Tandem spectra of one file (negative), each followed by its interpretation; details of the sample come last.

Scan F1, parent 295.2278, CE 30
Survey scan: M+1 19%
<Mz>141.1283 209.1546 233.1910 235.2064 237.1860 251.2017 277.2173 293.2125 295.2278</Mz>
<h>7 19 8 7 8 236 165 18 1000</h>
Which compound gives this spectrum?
The ion is C18H31O3-. RT 107 s.
Peak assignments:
- 209.1546 C13H21O2- loss of C5H10O
- 251.2017 C16H27O2- loss of C2H4O
- 277.2173 C18H29O2- loss of H2O
- 295.2278 precursor

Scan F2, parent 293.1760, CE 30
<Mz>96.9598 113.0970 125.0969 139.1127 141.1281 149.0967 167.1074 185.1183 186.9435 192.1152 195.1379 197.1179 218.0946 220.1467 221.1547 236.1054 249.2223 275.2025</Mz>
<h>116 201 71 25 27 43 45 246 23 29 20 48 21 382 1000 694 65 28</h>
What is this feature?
Likely formula C17H26O4 ([M-H]-, ion C17H25O4-). RT 133 s.
Peak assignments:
- 113.0970 C7H13O-
- 125.0969 C8H13O-
- 149.0967 C10H13O-
- 167.1074 C10H15O2-
- 185.1183 C10H17O3-
- 197.1179 C11H17O3- loss of C6H8O
- 220.1467 C14H20O2-•
- 221.1547 C14H21O2- loss of C3H4O2
- 236.1054 C13H16O4-•
Ranked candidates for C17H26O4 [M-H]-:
- CC(C)(C)C1=CC(O)(CCC(=O)O)C=C(C(C)(C)C)C1=O, p=0.29
- (3,5-ditert-butyl-4-hydroxyphenyl) 3-hydroxypropanoate, CC(C)(C)c1cc(OC(=O)CCO)cc(C(C)(C)C)c1O, p=0.04
- ethyl 2,5-ditert-butyl-3,4-dihydroxybenzoate, CCOC(=O)c1cc(C(C)(C)C)c(O)c(O)c1C(C)(C)C, p=0.04
- none of these, p=0.63

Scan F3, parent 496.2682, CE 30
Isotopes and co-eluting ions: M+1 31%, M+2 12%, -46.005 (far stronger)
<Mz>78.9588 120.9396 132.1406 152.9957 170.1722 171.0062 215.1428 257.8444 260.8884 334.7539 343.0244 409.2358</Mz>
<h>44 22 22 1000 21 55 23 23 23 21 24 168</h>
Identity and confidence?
The ion is C22H43NO9P-. RT 130 s.
Peak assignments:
- 78.9588 O3P-
- 152.9957 C3H6O5P-
- 171.0062 C3H8O6P-
- 409.2358 C19H38O7P- loss of C3H5NO2

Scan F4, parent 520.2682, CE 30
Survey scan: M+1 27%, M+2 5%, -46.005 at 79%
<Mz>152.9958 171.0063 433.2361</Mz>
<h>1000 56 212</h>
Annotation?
The ion is C24H43NO9P-. Class: Glycerophospholipids. RT 111 s.
Peak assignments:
- 152.9958 C3H6O5P-
- 171.0063 C3H8O6P-
- 433.2361 C21H38O7P- loss of C3H5NO2

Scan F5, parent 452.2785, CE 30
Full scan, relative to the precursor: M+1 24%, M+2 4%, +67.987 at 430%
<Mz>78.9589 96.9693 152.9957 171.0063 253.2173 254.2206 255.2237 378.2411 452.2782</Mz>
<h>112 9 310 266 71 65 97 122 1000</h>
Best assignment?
The ion is C21H43NO7P-. Class: Glycerophospholipids. RT 122 s.
Peak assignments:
- 78.9589 O3P-
- 152.9957 C3H6O5P-
- 171.0063 C3H8O6P-
- 253.2173 C16H29O2-
- 378.2411 C18H37NO5P- loss of C3H6O2
- 452.2782 precursor

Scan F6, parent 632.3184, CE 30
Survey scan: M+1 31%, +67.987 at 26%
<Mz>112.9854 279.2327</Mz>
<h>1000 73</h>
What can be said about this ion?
The ion is C28H52NNaO11P-. This ion alone may not settle the call. RT 133 s.
Peak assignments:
- 112.9854 C2H2NaO4-
- 279.2327 C18H31O2-

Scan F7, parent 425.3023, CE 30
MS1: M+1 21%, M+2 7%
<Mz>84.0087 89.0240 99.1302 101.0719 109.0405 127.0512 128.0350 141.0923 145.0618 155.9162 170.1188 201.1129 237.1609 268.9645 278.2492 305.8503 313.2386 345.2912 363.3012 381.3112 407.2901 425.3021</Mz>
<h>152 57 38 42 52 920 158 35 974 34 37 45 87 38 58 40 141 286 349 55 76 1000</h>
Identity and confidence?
Likely formula C23H42N2O5 ([M-H]-, ion C23H41N2O5-). RT 94 s.
Peak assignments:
- 84.0087 C3H2NO2-
- 89.0240 C3H5O3-
- 101.0719 C4H9N2O-
- 109.0405 C5H5N2O-
- 127.0512 C5H7N2O2-
- 128.0350 C5H6NO3-
- 145.0618 C5H9N2O3-
- 201.1129 C10H17O4-
- 237.1609 C13H21N2O2-
- 278.2492 C18H32NO-
- 313.2386 C18H33O4-
- 345.2912 C22H37N2O- loss of CH4O4
- 363.3012 C22H39N2O2- loss of CH2O3
- 381.3112 C22H41N2O3- loss of CO2
- 407.2901 C23H39N2O4- loss of H2O
- 425.3021 precursor
Ranked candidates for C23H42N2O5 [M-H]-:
- CCCCCCCCC1OC1CCCCCCCC(=O)NC(CCC(N)=O)C(=O)O (in silico), p=0.05
- none of these, p=0.95

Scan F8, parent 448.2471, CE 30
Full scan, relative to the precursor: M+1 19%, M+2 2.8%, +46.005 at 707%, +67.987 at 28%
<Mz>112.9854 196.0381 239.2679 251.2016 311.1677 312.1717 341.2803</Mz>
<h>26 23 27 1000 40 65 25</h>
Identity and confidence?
Lipid: LPE 16:2 (C21H40NO7P, [M-H]-). Double-bond position and branching are not determined. RT 94 s.
Peak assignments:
- 251.2016 C16H27O2-
- 312.1717 C16H27NO3P-

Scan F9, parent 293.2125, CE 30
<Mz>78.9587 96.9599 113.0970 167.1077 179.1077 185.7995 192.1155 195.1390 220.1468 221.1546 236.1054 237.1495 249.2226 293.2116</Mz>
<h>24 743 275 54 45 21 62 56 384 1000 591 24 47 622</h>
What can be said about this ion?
Likely formula C18H30O3 ([M-H]-, ion C18H29O3-). Class: Fatty Acyls. RT 123 s.
Peak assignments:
- 113.0970 C7H13O-
- 167.1077 C10H15O2-
- 179.1077 C11H15O2-
- 195.1390 C12H19O2- loss of C6H10O
- 220.1468 C14H20O2-•
- 221.1546 C14H21O2- loss of C4H8O
- 249.2226 C17H29O- loss of CO2
- 293.2116 precursor

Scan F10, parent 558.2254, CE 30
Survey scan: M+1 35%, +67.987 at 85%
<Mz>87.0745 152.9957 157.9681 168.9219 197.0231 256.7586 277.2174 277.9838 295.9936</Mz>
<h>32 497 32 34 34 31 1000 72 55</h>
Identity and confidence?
Unknown. RT 103 s.

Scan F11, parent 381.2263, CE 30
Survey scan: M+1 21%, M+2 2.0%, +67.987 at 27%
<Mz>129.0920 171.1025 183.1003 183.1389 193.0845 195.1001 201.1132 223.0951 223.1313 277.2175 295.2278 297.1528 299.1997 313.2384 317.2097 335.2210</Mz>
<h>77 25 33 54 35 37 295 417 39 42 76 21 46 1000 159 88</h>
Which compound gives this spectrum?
The ion is C19H34NaO6-. Class: Fatty Acyls. This ion alone may not settle the call. RT 88 s.
Peak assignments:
- 129.0920 C7H13O2-
- 183.1389 C11H19O2-
- 201.1132 C10H17O4-
- 223.0951 C10H16NaO4-
- 277.2175 C18H29O2-
- 295.2278 C18H31O3- loss of CH3NaO3
- 313.2384 C18H33O4- loss of CHNaO2
- 317.2097 C18H30NaO3- loss of CH2O2 + H2O
- 335.2210 C18H32NaO4- loss of CH2O2

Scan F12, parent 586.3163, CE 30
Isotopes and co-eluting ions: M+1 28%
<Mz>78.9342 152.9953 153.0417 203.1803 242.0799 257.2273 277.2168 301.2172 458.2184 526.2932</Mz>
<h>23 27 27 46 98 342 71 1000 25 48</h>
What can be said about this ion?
Lipid: LPC 20:5 (C28H48NO7P, [M+HCOO]-). RT 100 s.
Peak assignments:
- 203.1803 C15H23-
- 242.0799 C7H17NO6P-
- 257.2273 C19H29-
- 277.2168 C18H29O2-
- 301.2172 C20H29O2-
- 526.2932 C27H45NO7P- loss of C2H4O2

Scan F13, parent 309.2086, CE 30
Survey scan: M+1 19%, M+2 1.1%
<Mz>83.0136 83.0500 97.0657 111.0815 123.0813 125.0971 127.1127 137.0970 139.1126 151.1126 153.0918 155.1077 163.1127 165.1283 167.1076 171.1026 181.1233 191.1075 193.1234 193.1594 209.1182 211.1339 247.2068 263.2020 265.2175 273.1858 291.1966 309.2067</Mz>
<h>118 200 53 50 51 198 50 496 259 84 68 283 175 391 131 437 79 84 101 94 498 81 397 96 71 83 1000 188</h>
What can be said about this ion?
The ion is C18H29O4-. RT 88 s.
Peak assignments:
- 83.0136 C4H3O2-
- 83.0500 C5H7O-
- 97.0657 C6H9O-
- 111.0815 C7H11O-
- 123.0813 C8H11O-
- 125.0971 C8H13O-
- 127.1127 C8H15O-
- 137.0970 C9H13O-
- 139.1126 C9H15O-
- 151.1126 C10H15O-
- 153.0918 C9H13O2-
- 155.1077 C9H15O2-
- 163.1127 C11H15O-
- 165.1283 C11H17O-
- 167.1076 C10H15O2-
- 171.1026 C9H15O3-
- 181.1233 C11H17O2-
- 191.1075 C12H15O2-
- 193.1234 C12H17O2-
- 193.1594 C13H21O-
- 209.1182 C12H17O3-
- 211.1339 C12H19O3- loss of C6H10O
- 247.2068 C17H27O- loss of CH2O3
- 263.2020 C17H27O2- loss of CH2O2
- 265.2175 C17H29O2- loss of CO2
- 273.1858 C18H25O2- loss of 2 H2O
- 291.1966 C18H27O3- loss of H2O
- 309.2067 precursor

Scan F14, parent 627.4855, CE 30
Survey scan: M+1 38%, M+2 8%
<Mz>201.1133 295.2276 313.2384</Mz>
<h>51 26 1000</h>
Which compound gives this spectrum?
The ion is C36H67O8-. RT 90 s.
Peak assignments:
- 201.1133 C10H17O4-
- 313.2384 C18H33O4-

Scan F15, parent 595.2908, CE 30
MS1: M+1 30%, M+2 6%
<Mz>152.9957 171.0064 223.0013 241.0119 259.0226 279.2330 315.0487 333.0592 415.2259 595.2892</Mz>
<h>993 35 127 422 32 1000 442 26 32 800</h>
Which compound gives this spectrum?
[M-H]- of LPI 18:2, C27H49O12P (rule-based lipid annotation). RT 106 s.
Peak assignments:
- 152.9957 C3H6O5P-
- 223.0013 C6H8O7P-
- 241.0119 C6H10O8P-
- 279.2330 C18H31O2-
- 315.0487 C9H16O10P-
- 595.2892 precursor

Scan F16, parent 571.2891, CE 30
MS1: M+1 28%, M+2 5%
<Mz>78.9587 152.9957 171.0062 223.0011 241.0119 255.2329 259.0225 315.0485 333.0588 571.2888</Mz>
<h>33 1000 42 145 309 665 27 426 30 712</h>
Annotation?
Level 3: LPI 16:0 | C25H49O12P | [M-H]-. RT 127 s.
Peak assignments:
- 152.9957 C3H6O5P-
- 171.0062 C3H8O6P-
- 223.0011 C6H8O7P-
- 241.0119 C6H10O8P-
- 255.2329 C16H31O2-
- 315.0485 C9H16O10P-
- 571.2888 precursor

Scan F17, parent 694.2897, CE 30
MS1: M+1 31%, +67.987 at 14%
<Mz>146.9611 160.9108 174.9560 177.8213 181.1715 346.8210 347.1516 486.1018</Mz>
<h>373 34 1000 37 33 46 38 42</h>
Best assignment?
No confident match or formula. RT 140 s.

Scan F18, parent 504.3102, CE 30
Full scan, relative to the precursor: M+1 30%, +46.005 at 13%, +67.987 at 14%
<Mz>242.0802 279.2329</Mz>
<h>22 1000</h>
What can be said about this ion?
Likely formula C25H48NO7P ([M-H]-, ion C25H47NO7P-). Class: Glycerophospholipids. RT 135 s.
Peak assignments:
- 279.2329 C18H31O2-
Ranked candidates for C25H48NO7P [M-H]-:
- CCCCCC=CCC=CCCCCCCCC(=O)OCC(O)COP(=O)(O)OCCN(C)C (in silico), p=0.13
- CCCCCC=CCC=CCCCCCCCC(=O)OC(CO)COP(=O)(O)OCCN(C)C, p=0.13
- none of these, p=0.74

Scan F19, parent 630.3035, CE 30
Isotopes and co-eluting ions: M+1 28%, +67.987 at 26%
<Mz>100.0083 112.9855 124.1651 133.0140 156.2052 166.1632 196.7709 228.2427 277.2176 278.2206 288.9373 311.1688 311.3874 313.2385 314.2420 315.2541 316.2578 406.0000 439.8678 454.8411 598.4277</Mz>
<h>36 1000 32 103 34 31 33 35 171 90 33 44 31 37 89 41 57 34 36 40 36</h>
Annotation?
The ion is C28H50NNaO11P-. This ion alone may not settle the call. RT 103 s.
Peak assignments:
- 112.9855 C2H2NaO4-
- 133.0140 C4H5O5-
- 277.2176 C18H29O2-
- 315.2541 C18H35O4-

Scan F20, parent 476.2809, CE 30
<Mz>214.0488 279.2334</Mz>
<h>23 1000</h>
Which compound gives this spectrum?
Likely formula C23H44NO7P ([M-H]-, ion C23H43NO7P-). RT 143 s.
Peak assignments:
- 279.2334 C18H31O2-

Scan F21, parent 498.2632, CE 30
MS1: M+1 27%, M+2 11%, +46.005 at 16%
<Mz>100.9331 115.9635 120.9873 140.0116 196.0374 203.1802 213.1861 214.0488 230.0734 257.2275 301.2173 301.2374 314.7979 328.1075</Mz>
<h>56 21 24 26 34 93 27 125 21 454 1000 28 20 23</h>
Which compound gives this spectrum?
LPE 20:5, C25H42NO7P, [M-H]-; lysophosphatidylethanolamine by its class-specific fragments. RT 98 s.
Peak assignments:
- 203.1802 C15H23-
- 214.0488 C5H13NO6P-
- 257.2275 C19H29-
- 301.2173 C20H29O2-

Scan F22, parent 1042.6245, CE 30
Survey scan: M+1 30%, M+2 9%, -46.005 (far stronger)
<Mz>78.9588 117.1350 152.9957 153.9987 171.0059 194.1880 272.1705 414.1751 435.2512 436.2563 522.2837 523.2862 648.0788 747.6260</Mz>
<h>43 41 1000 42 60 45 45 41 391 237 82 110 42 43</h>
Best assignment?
Unknown. RT 142 s.

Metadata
Organism: Helicoverpa armigera
Mass spectrometer: Thermo Fusion Tribrid Orbitrap
Method: negative mode
Material: whole larvae
Medium: artificial diet
Time: late response (48 h)
Treatment: artificial diet (control)
Sample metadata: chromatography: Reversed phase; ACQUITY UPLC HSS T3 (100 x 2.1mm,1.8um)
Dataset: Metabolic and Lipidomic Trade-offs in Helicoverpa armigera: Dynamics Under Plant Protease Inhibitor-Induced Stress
